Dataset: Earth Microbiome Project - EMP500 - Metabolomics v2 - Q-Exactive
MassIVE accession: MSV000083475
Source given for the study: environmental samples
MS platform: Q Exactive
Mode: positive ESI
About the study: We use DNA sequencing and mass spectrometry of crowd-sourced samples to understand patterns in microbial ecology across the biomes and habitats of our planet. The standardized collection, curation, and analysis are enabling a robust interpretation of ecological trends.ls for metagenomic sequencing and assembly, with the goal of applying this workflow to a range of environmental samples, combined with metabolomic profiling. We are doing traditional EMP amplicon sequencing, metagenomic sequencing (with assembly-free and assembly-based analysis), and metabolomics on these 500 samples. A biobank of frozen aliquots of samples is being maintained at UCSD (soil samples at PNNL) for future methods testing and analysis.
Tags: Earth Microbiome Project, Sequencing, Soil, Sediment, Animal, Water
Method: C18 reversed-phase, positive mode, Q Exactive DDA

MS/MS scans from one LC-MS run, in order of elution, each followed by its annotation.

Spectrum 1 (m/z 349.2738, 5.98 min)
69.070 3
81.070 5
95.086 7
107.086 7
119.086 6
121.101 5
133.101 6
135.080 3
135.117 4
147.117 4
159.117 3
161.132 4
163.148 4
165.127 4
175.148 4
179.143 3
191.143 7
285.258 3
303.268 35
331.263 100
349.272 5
Ion formula C22H37O3+; adduct and structure open. Confidence 1.00.
Ranked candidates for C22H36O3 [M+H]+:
  CC=Cc1oc(CCCCCCCCCCCCC(=O)O)c(C)c1C (in silico): 0.06
  CCCC=Cc1oc(CCCCCCCCCCC(=O)O)c(C)c1C: 0.06
  something else: 0.88
Peak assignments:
  m/z 349.272 precursor
  m/z 331.263 C22H35O2+ (H2O lost)
  m/z 303.268 C21H35O+ (CH2O2 lost)
  m/z 191.143 C13H19O+
  m/z 175.148 C13H19+
  m/z 165.127 C11H17O+
  m/z 161.132 C12H17+
  m/z 135.117 C10H15+
  m/z 133.101 C10H13+
  m/z 121.101 C9H13+
  m/z 119.086 C9H11+
  m/z 107.086 C8H11+
  m/z 95.086 C7H11+
  m/z 81.070 C6H9+

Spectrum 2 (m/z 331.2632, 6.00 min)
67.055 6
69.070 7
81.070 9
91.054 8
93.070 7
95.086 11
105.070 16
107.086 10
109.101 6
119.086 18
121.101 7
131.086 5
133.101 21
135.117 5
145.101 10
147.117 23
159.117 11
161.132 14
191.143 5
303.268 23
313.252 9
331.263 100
Ion formula C22H35O2+; adduct and structure open. Confidence 1.00.
Peak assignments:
  m/z 331.263 precursor
  m/z 313.252 C22H33O+ (H2O lost)
  m/z 303.268 C21H35O+ (CO lost)
  m/z 191.143 C13H19O+
  m/z 161.132 C12H17+
  m/z 159.117 C12H15+
  m/z 147.117 C11H15+
  m/z 145.101 C11H13+
  m/z 135.117 C10H15+
  m/z 133.101 C10H13+
  m/z 131.086 C10H11+
  m/z 121.101 C9H13+
  m/z 119.086 C9H11+
  m/z 109.101 C8H13+
  m/z 107.086 C8H11+
  m/z 105.070 C8H9+
  m/z 95.086 C7H11+
  m/z 93.070 C7H9+
  m/z 91.054 C7H7+
  m/z 81.070 C6H9+
  m/z 69.070 C5H9+
  m/z 67.055 C5H7+

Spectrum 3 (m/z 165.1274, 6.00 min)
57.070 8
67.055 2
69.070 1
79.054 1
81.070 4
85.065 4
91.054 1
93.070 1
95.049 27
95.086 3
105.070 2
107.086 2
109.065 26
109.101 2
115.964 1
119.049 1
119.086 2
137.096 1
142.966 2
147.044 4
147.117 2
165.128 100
Ion formula C11H17O+; adduct and structure open. Confidence 1.00.
Peak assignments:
  m/z 165.128 precursor
  m/z 147.117 C11H15+ (H2O lost)
  m/z 137.096 C9H13O+ (C2H4 lost)
  m/z 119.086 C9H11+ (C2H6O lost)
  m/z 109.101 C8H13+ (C3H4O lost)
  m/z 109.065 C7H9O+ (C4H8 lost)
  m/z 107.086 C8H11+ (C3H6O lost)
  m/z 105.070 C8H9+ (C3H8O lost)
  m/z 95.086 C7H11+ (C4H6O lost)
  m/z 95.049 C6H7O+ (C5H10 lost)
  m/z 93.070 C7H9+ (C4H8O lost)
  m/z 85.065 C5H9O+ (C6H8 lost)
  m/z 81.070 C6H9+ (C5H8O lost)
  m/z 79.054 C6H7+ (C5H10O lost)
  m/z 67.055 C5H7+ (C6H10O lost)
  m/z 57.070 C4H9+

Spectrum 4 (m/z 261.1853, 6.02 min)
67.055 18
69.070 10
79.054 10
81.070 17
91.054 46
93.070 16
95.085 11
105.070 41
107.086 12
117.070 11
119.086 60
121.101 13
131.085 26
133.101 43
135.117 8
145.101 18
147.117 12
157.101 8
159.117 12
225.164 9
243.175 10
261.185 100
Ion formula C17H25O2+; adduct and structure open. Confidence 0.99.
Peak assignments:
  m/z 261.185 precursor
  m/z 243.175 C17H23O+ (H2O lost)
  m/z 225.164 C17H21+ (2 H2O lost)
  m/z 159.117 C12H15+
  m/z 157.101 C12H13+
  m/z 147.117 C11H15+
  m/z 145.101 C11H13+
  m/z 135.117 C10H15+
  m/z 133.101 C10H13+
  m/z 131.085 C10H11+
  m/z 121.101 C9H13+
  m/z 119.086 C9H11+
  m/z 117.070 C9H9+
  m/z 107.086 C8H11+
  m/z 105.070 C8H9+
  m/z 95.085 C7H11+
  m/z 93.070 C7H9+
  m/z 91.054 C7H7+
  m/z 81.070 C6H9+
  m/z 79.054 C6H7+
  m/z 69.070 C5H9+
  m/z 67.055 C5H7+

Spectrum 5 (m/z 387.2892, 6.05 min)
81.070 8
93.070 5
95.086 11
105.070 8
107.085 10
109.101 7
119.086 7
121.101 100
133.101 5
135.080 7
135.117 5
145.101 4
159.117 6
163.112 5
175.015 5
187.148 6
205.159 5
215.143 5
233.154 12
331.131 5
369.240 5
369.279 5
Ion formula C25H39O3+; adduct and structure open. Confidence 0.99.
Peak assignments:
  m/z 369.279 C25H37O2+ (H2O lost)
  m/z 233.154 C15H21O2+
  m/z 215.143 C15H19O+
  m/z 205.159 C14H21O+
  m/z 187.148 C14H19+
  m/z 163.112 C11H15O+
  m/z 159.117 C12H15+
  m/z 145.101 C11H13+
  m/z 135.117 C10H15+
  m/z 135.080 C9H11O+
  m/z 133.101 C10H13+
  m/z 121.101 C9H13+
  m/z 119.086 C9H11+
  m/z 109.101 C8H13+
  m/z 107.085 C8H11+
  m/z 105.070 C8H9+
  m/z 95.086 C7H11+
  m/z 93.070 C7H9+
  m/z 81.070 C6H9+

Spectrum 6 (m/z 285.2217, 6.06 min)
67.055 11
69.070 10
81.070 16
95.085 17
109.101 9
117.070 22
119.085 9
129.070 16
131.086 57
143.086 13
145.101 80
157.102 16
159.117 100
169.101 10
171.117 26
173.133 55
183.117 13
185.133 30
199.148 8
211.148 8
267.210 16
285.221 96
Ion formula C20H29O+; adduct and structure open. Likely class: Prenol lipids. Confidence 1.00.
Peak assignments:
  m/z 285.221 precursor
  m/z 267.210 C20H27+ (H2O lost)
  m/z 211.148 C16H19+ (C4H10O lost)
  m/z 199.148 C15H19+ (C5H10O lost)
  m/z 185.133 C14H17+
  m/z 183.117 C14H15+
  m/z 173.133 C13H17+
  m/z 171.117 C13H15+
  m/z 169.101 C13H13+
  m/z 159.117 C12H15+
  m/z 157.102 C12H13+
  m/z 145.101 C11H13+
  m/z 143.086 C11H11+
  m/z 131.086 C10H11+
  m/z 129.070 C10H9+
  m/z 119.085 C9H11+
  m/z 117.070 C9H9+
  m/z 109.101 C8H13+
  m/z 95.085 C7H11+
  m/z 81.070 C6H9+
  m/z 69.070 C5H9+
  m/z 67.055 C5H7+

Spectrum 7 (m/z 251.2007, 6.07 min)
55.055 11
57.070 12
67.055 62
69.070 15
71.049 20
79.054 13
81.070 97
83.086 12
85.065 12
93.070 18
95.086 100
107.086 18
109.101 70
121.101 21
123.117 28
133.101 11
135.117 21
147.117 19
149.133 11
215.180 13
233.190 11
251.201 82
Ion formula C16H27O2+; adduct and structure open. Likely class: Fatty Acyls. Confidence 1.00.
Peak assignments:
  m/z 251.201 precursor
  m/z 233.190 C16H25O+ (H2O lost)
  m/z 215.180 C16H23+ (2 H2O lost)
  m/z 149.133 C11H17+
  m/z 147.117 C11H15+
  m/z 135.117 C10H15+
  m/z 133.101 C10H13+
  m/z 123.117 C9H15+
  m/z 121.101 C9H13+
  m/z 109.101 C8H13+
  m/z 107.086 C8H11+
  m/z 95.086 C7H11+
  m/z 93.070 C7H9+
  m/z 85.065 C5H9O+
  m/z 83.086 C6H11+
  m/z 81.070 C6H9+
  m/z 79.054 C6H7+
  m/z 71.049 C4H7O+
  m/z 69.070 C5H9+
  m/z 67.055 C5H7+
  m/z 57.070 C4H9+
  m/z 55.055 C4H7+

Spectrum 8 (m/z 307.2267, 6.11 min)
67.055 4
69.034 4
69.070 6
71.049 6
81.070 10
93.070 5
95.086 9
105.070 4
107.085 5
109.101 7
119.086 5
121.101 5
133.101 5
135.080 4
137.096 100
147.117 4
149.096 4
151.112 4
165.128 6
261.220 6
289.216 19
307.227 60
Ion formula C19H31O3+; adduct and structure open. Confidence 0.99.
Peak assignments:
  m/z 307.227 precursor
  m/z 289.216 C19H29O2+ (H2O lost)
  m/z 261.220 C18H29O+ (CH2O2 lost)
  m/z 165.128 C11H17O+
  m/z 149.096 C10H13O+
  m/z 137.096 C9H13O+
  m/z 133.101 C10H13+
  m/z 121.101 C9H13+
  m/z 119.086 C9H11+
  m/z 109.101 C8H13+
  m/z 107.085 C8H11+
  m/z 95.086 C7H11+
  m/z 93.070 C7H9+
  m/z 81.070 C6H9+
  m/z 71.049 C4H7O+
  m/z 69.070 C5H9+
  m/z 69.034 C4H5O+
  m/z 67.055 C5H7+

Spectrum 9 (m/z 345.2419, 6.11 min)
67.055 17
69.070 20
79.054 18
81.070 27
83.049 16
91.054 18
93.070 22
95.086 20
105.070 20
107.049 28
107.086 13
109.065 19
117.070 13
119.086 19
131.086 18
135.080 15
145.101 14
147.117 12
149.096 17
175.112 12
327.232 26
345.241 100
Ion formula C22H33O3+; adduct and structure open. Confidence 1.00.
Ranked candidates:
  CCC1CC2C3CCC4=CC(=O)CCC4C3CCC2(C)C1C(=O)CO as [M+H]+: 0.04
  O=C(O)CCCCCCC1C(=O)C=CC1C=CC(O)CC1CCCCC1 as [M+H-H2O]+: 0.03
  something else: 0.93
Peak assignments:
  m/z 345.241 precursor
  m/z 327.232 C22H31O2+ (H2O lost)
  m/z 175.112 C12H15O+
  m/z 149.096 C10H13O+
  m/z 147.117 C11H15+
  m/z 145.101 C11H13+
  m/z 135.080 C9H11O+
  m/z 131.086 C10H11+
  m/z 119.086 C9H11+
  m/z 117.070 C9H9+
  m/z 109.065 C7H9O+
  m/z 107.086 C8H11+
  m/z 107.049 C7H7O+
  m/z 105.070 C8H9+
  m/z 95.086 C7H11+
  m/z 93.070 C7H9+
  m/z 91.054 C7H7+
  m/z 83.049 C5H7O+
  m/z 81.070 C6H9+
  m/z 79.054 C6H7+
  m/z 69.070 C5H9+
  m/z 67.055 C5H7+

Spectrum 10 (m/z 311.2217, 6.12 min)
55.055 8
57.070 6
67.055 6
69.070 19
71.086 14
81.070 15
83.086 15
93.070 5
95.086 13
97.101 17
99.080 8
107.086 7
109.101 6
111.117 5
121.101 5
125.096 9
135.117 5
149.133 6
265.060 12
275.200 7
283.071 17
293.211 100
Ion formula C18H31O4+; adduct and structure open. Confidence 0.99.
Ranked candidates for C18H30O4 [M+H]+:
  bis[(E)-but-2-enyl] decanedioate, CC=CCOC(=O)CCCCCCCCC(=O)OCC=CC: 0.06
  bis(prop-2-enyl) dodecanedioate, C=CCOC(=O)CCCCCCCCCCC(=O)OCC=C: 0.04
  something else: 0.90
Peak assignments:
  m/z 293.211 C18H29O3+ (H2O lost)
  m/z 275.200 C18H27O2+ (2 H2O lost)
  m/z 149.133 C11H17+
  m/z 135.117 C10H15+
  m/z 125.096 C8H13O+
  m/z 121.101 C9H13+
  m/z 111.117 C8H15+
  m/z 109.101 C8H13+
  m/z 107.086 C8H11+
  m/z 99.080 C6H11O+
  m/z 97.101 C7H13+
  m/z 95.086 C7H11+
  m/z 93.070 C7H9+
  m/z 83.086 C6H11+
  m/z 81.070 C6H9+
  m/z 71.086 C5H11+
  m/z 69.070 C5H9+
  m/z 67.055 C5H7+
  m/z 57.070 C4H9+
  m/z 55.055 C4H7+

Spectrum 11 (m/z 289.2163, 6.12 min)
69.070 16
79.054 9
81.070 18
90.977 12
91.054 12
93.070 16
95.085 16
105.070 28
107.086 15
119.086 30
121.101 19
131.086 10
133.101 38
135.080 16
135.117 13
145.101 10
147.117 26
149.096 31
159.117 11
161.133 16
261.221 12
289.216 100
Ion formula C19H29O2+; adduct and structure open. Confidence 1.00.
Peak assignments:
  m/z 289.216 precursor
  m/z 261.221 C18H29O+ (CO lost)
  m/z 161.133 C12H17+
  m/z 159.117 C12H15+
  m/z 149.096 C10H13O+
  m/z 147.117 C11H15+
  m/z 145.101 C11H13+
  m/z 135.117 C10H15+
  m/z 135.080 C9H11O+
  m/z 133.101 C10H13+
  m/z 131.086 C10H11+
  m/z 121.101 C9H13+
  m/z 119.086 C9H11+
  m/z 107.086 C8H11+
  m/z 105.070 C8H9+
  m/z 95.085 C7H11+
  m/z 93.070 C7H9+
  m/z 91.054 C7H7+
  m/z 81.070 C6H9+
  m/z 79.054 C6H7+
  m/z 69.070 C5H9+

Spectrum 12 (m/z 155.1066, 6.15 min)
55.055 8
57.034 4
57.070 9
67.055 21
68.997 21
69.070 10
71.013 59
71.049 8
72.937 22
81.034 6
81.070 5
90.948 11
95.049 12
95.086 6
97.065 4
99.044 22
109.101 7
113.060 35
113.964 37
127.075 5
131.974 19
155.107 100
C9H15O2+; most likely C9H14O2 as [M+H]+. No structure assigned. Confidence 0.94.
Peak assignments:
  m/z 155.107 precursor
  m/z 127.075 C7H11O2+ (C2H4 lost)
  m/z 113.060 C6H9O2+ (C3H6 lost)
  m/z 109.101 C8H13+ (CH2O2 lost)
  m/z 99.044 C5H7O2+ (C4H8 lost)
  m/z 97.065 C6H9O+ (C3H6O lost)
  m/z 95.086 C7H11+ (C2H4O2 lost)
  m/z 95.049 C6H7O+ (C3H8O lost)
  m/z 81.070 C6H9+ (C3H6O2 lost)
  m/z 81.034 C5H5O+ (C4H10O lost)
  m/z 71.049 C4H7O+ (C5H8O lost)
  m/z 71.013 C3H3O2+ (C6H12 lost)
  m/z 69.070 C5H9+ (C4H6O2 lost)
  m/z 68.997 C3HO2+ (C6H14 lost)
  m/z 67.055 C5H7+ (C4H8O2 lost)
  m/z 57.070 C4H9+ (C5H6O2 lost)
  m/z 57.034 C3H5O+ (C6H10O lost)
  m/z 55.055 C4H7+

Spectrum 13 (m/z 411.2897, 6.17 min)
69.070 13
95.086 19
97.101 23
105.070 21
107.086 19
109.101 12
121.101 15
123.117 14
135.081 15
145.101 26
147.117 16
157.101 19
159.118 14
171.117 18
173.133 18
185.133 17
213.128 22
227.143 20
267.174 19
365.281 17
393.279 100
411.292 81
Unassigned.

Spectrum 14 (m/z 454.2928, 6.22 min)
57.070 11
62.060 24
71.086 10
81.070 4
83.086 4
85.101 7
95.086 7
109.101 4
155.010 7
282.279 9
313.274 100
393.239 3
LPE 16:0, C21H44NO7P, [M+H]+; lysophosphatidylethanolamine by its class-specific fragments.
Peak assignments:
  m/z 313.274 C19H37O3+
  m/z 282.279 C18H36NO+
  m/z 155.010 C3H8O5P+
  m/z 95.086 C7H11+
  m/z 85.101 C6H13+
  m/z 83.086 C6H11+
  m/z 71.086 C5H11+
  m/z 62.060 C2H8NO+
  m/z 57.070 C4H9+

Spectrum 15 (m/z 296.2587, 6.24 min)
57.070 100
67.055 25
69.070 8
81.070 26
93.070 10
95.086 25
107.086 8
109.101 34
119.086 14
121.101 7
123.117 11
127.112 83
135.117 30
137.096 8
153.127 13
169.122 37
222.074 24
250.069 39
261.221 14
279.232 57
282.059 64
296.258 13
Ion formula C18H34NO2+; adduct and structure open. Confidence 0.99.
Peak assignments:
  m/z 296.258 precursor
  m/z 279.232 C18H31O2+ (NH3 lost)
  m/z 261.221 C18H29O+ (H2O + NH3 lost)
  m/z 169.122 C10H17O2+
  m/z 153.127 C10H17O+
  m/z 137.096 C9H13O+
  m/z 135.117 C10H15+
  m/z 127.112 C8H15O+
  m/z 123.117 C9H15+
  m/z 121.101 C9H13+
  m/z 119.086 C9H11+
  m/z 109.101 C8H13+
  m/z 107.086 C8H11+
  m/z 95.086 C7H11+
  m/z 93.070 C7H9+
  m/z 81.070 C6H9+
  m/z 69.070 C5H9+
  m/z 67.055 C5H7+
  m/z 57.070 C4H9+

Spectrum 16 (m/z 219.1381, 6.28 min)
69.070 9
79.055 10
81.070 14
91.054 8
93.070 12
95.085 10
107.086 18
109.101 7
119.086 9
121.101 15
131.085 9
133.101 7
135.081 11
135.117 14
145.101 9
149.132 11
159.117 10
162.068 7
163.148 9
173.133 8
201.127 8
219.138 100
Ion formula C14H19O2+; adduct and structure open. Confidence 0.99.
Peak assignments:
  m/z 219.138 precursor
  m/z 201.127 C14H17O+ (H2O lost)
  m/z 173.133 C13H17+ (CH2O2 lost)
  m/z 163.148 C12H19+ (C2O2 lost)
  m/z 162.068 C10H10O2+•
  m/z 159.117 C12H15+ (C2H4O2 lost)
  m/z 149.132 C11H17+ (C3H2O2 lost)
  m/z 145.101 C11H13+ (C3H6O2 lost)
  m/z 135.117 C10H15+ (C4H4O2 lost)
  m/z 135.081 C9H11O+ (C5H8O lost)
  m/z 133.101 C10H13+ (C4H6O2 lost)
  m/z 131.085 C10H11+ (C4H8O2 lost)
  m/z 121.101 C9H13+ (C5H6O2 lost)
  m/z 119.086 C9H11+
  m/z 109.101 C8H13+
  m/z 107.086 C8H11+
  m/z 95.085 C7H11+
  m/z 93.070 C7H9+
  m/z 91.054 C7H7+
  m/z 81.070 C6H9+
  m/z 79.055 C6H7+
  m/z 69.070 C5H9+

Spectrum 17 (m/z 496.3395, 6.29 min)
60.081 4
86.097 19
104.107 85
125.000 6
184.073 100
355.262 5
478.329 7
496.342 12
Fragments are those of a lysophosphatidylcholine. Mass fits LPC 16:0, C24H50NO7P, as [M+H]+.
Peak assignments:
  m/z 496.342 precursor
  m/z 478.329 C24H49NO6P+ (H2O lost)
  m/z 355.262 C17H40O5P+
  m/z 184.073 C5H15NO4P+
  m/z 125.000 C2H6O4P+
  m/z 104.107 C5H14NO+
  m/z 86.097 C5H12N+
  m/z 60.081 C3H10N+

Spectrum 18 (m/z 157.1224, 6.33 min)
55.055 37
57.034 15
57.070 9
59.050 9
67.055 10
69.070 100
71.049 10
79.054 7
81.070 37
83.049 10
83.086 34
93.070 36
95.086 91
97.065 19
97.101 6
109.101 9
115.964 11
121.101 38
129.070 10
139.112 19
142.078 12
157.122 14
C9H17O2+; most likely C9H16O2 as [M+H]+. No structure assigned. Likely class: Lactones. Confidence 0.92.
Ranked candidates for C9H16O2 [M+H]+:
  Hept-trans-2-en-1-yl acetate, CCCCC=CCOC(C)=O: 0.07
  hex-2-en-1-yl propanoate, CCCC=CCOC(=O)CC: 0.06
  Delta-nonalactone, CCCCC1CCCC(=O)O1: 0.04
  Allyl hexanoate, C=CCOC(=O)CCCCC: 0.03
  something else: 0.80
Peak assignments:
  m/z 157.122 precursor
  m/z 139.112 C9H15O+ (H2O lost)
  m/z 121.101 C9H13+ (2 H2O lost)
  m/z 109.101 C8H13+ (CH4O2 lost)
  m/z 97.101 C7H13+ (C2H4O2 lost)
  m/z 97.065 C6H9O+ (C3H8O lost)
  m/z 95.086 C7H11+ (C2H6O2 lost)
  m/z 93.070 C7H9+ (C2H8O2 lost)
  m/z 83.086 C6H11+ (C3H6O2 lost)
  m/z 83.049 C5H7O+ (C4H10O lost)
  m/z 81.070 C6H9+ (C3H8O2 lost)
  m/z 79.054 C6H7+ (C3H10O2 lost)
  m/z 71.049 C4H7O+ (C5H10O lost)
  m/z 69.070 C5H9+ (C4H8O2 lost)
  m/z 67.055 C5H7+ (C4H10O2 lost)
  m/z 59.050 C3H7O+ (C6H10O lost)
  m/z 57.070 C4H9+
  m/z 57.034 C3H5O+
  m/z 55.055 C4H7+

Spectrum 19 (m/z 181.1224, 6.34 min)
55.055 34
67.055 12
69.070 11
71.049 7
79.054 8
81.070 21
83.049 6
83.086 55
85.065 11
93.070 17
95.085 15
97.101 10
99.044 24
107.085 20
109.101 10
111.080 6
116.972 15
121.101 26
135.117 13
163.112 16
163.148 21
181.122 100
C11H17O2+; most likely C11H16O2 as [M+H]+. No structure assigned. Confidence 0.82.
Peak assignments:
  m/z 181.122 precursor
  m/z 163.112 C11H15O+ (H2O lost)
  m/z 135.117 C10H15+ (CH2O2 lost)
  m/z 121.101 C9H13+ (C2H4O2 lost)
  m/z 111.080 C7H11O+ (C4H6O lost)
  m/z 109.101 C8H13+ (C3H4O2 lost)
  m/z 107.085 C8H11+ (C3H6O2 lost)
  m/z 99.044 C5H7O2+ (C6H10 lost)
  m/z 97.101 C7H13+ (C4H4O2 lost)
  m/z 95.085 C7H11+ (C4H6O2 lost)
  m/z 93.070 C7H9+ (C4H8O2 lost)
  m/z 85.065 C5H9O+ (C6H8O lost)
  m/z 83.086 C6H11+ (C5H6O2 lost)
  m/z 83.049 C5H7O+ (C6H10O lost)
  m/z 81.070 C6H9+
  m/z 79.054 C6H7+
  m/z 71.049 C4H7O+
  m/z 69.070 C5H9+
  m/z 67.055 C5H7+
  m/z 55.055 C4H7+

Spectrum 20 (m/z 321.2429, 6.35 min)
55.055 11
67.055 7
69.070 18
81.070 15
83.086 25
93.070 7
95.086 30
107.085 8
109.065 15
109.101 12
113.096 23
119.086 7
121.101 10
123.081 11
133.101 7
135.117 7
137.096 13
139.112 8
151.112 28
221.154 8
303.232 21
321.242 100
Ion formula C20H33O3+; adduct and structure open. Confidence 1.00.
Peak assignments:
  m/z 321.242 precursor
  m/z 303.232 C20H31O2+ (H2O lost)
  m/z 221.154 C14H21O2+
  m/z 151.112 C10H15O+
  m/z 139.112 C9H15O+
  m/z 137.096 C9H13O+
  m/z 135.117 C10H15+
  m/z 133.101 C10H13+
  m/z 123.081 C8H11O+
  m/z 121.101 C9H13+
  m/z 119.086 C9H11+
  m/z 113.096 C7H13O+
  m/z 109.101 C8H13+
  m/z 109.065 C7H9O+
  m/z 107.085 C8H11+
  m/z 95.086 C7H11+
  m/z 93.070 C7H9+
  m/z 83.086 C6H11+
  m/z 81.070 C6H9+
  m/z 69.070 C5H9+
  m/z 67.055 C5H7+
  m/z 55.055 C4H7+

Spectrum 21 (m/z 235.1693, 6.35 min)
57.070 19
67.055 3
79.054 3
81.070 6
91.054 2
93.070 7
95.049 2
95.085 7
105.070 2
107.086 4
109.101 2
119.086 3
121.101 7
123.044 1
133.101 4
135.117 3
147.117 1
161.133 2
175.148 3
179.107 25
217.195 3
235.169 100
Ion formula C15H23O2+; adduct and structure open. Confidence 1.00.
Peak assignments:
  m/z 235.169 precursor
  m/z 179.107 C11H15O2+ (C4H8 lost)
  m/z 175.148 C13H19+ (C2H4O2 lost)
  m/z 161.133 C12H17+ (C3H6O2 lost)
  m/z 147.117 C11H15+ (C4H8O2 lost)
  m/z 135.117 C10H15+
  m/z 133.101 C10H13+
  m/z 123.044 C7H7O2+
  m/z 121.101 C9H13+
  m/z 119.086 C9H11+
  m/z 109.101 C8H13+
  m/z 107.086 C8H11+
  m/z 105.070 C8H9+
  m/z 95.085 C7H11+
  m/z 95.049 C6H7O+
  m/z 93.070 C7H9+
  m/z 91.054 C7H7+
  m/z 81.070 C6H9+
  m/z 79.054 C6H7+
  m/z 67.055 C5H7+
  m/z 57.070 C4H9+

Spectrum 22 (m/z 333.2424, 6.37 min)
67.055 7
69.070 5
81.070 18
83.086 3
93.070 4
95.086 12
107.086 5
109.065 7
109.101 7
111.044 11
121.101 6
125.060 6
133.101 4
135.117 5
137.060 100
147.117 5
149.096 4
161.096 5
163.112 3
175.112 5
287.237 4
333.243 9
Ion formula C21H33O3+; adduct and structure open. Confidence 1.00.
Peak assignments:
  m/z 333.243 precursor
  m/z 175.112 C12H15O+
  m/z 161.096 C11H13O+
  m/z 147.117 C11H15+
  m/z 137.060 C8H9O2+
  m/z 135.117 C10H15+
  m/z 125.060 C7H9O2+
  m/z 121.101 C9H13+
  m/z 111.044 C6H7O2+
  m/z 109.101 C8H13+
  m/z 109.065 C7H9O+
  m/z 107.086 C8H11+
  m/z 95.086 C7H11+
  m/z 93.070 C7H9+
  m/z 81.070 C6H9+
  m/z 69.070 C5H9+
  m/z 67.055 C5H7+

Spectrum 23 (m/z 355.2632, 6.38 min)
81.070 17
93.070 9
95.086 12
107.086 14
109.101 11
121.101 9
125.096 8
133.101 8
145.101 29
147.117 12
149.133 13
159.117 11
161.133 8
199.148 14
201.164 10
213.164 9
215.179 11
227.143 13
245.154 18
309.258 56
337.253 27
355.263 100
Ion formula C24H35O2+; adduct and structure open. Likely class: Steroids and steroid derivatives. Confidence 1.00.
Peak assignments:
  m/z 355.263 precursor
  m/z 337.253 C24H33O+ (H2O lost)
  m/z 309.258 C23H33+ (CH2O2 lost)
  m/z 245.154 C16H21O2+
  m/z 227.143 C16H19O+
  m/z 215.179 C16H23+
  m/z 213.164 C16H21+
  m/z 201.164 C15H21+
  m/z 199.148 C15H19+
  m/z 161.133 C12H17+
  m/z 159.117 C12H15+
  m/z 149.133 C11H17+
  m/z 147.117 C11H15+
  m/z 145.101 C11H13+
  m/z 133.101 C10H13+
  m/z 125.096 C8H13O+
  m/z 121.101 C9H13+
  m/z 109.101 C8H13+
  m/z 107.086 C8H11+
  m/z 95.086 C7H11+
  m/z 93.070 C7H9+
  m/z 81.070 C6H9+

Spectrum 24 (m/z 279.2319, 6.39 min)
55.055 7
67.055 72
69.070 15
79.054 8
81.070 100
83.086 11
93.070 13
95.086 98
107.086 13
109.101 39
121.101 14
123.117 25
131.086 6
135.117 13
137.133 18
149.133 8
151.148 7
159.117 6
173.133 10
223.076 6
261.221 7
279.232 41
Ion formula C18H31O2+; adduct and structure open. Likely class: Fatty Acyls. Confidence 1.00.
Peak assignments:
  m/z 279.232 precursor
  m/z 261.221 C18H29O+ (H2O lost)
  m/z 151.148 C11H19+
  m/z 149.133 C11H17+
  m/z 137.133 C10H17+
  m/z 135.117 C10H15+
  m/z 131.086 C10H11+
  m/z 123.117 C9H15+
  m/z 121.101 C9H13+
  m/z 109.101 C8H13+
  m/z 107.086 C8H11+
  m/z 95.086 C7H11+
  m/z 93.070 C7H9+
  m/z 83.086 C6H11+
  m/z 81.070 C6H9+
  m/z 79.054 C6H7+
  m/z 69.070 C5H9+
  m/z 67.055 C5H7+
  m/z 55.055 C4H7+

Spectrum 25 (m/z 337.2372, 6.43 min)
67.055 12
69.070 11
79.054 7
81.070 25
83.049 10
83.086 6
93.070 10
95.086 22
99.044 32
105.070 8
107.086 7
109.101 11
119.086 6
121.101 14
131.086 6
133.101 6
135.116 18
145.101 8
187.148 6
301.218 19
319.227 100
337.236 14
Ion formula C20H33O4+; adduct and structure open. Confidence 1.00.
Peak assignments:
  m/z 337.236 precursor
  m/z 319.227 C20H31O3+ (H2O lost)
  m/z 187.148 C14H19+
  m/z 145.101 C11H13+
  m/z 135.116 C10H15+
  m/z 133.101 C10H13+
  m/z 131.086 C10H11+
  m/z 121.101 C9H13+
  m/z 119.086 C9H11+
  m/z 109.101 C8H13+
  m/z 107.086 C8H11+
  m/z 105.070 C8H9+
  m/z 99.044 C5H7O2+
  m/z 95.086 C7H11+
  m/z 93.070 C7H9+
  m/z 83.086 C6H11+
  m/z 83.049 C5H7O+
  m/z 81.070 C6H9+
  m/z 79.054 C6H7+
  m/z 69.070 C5H9+
  m/z 67.055 C5H7+
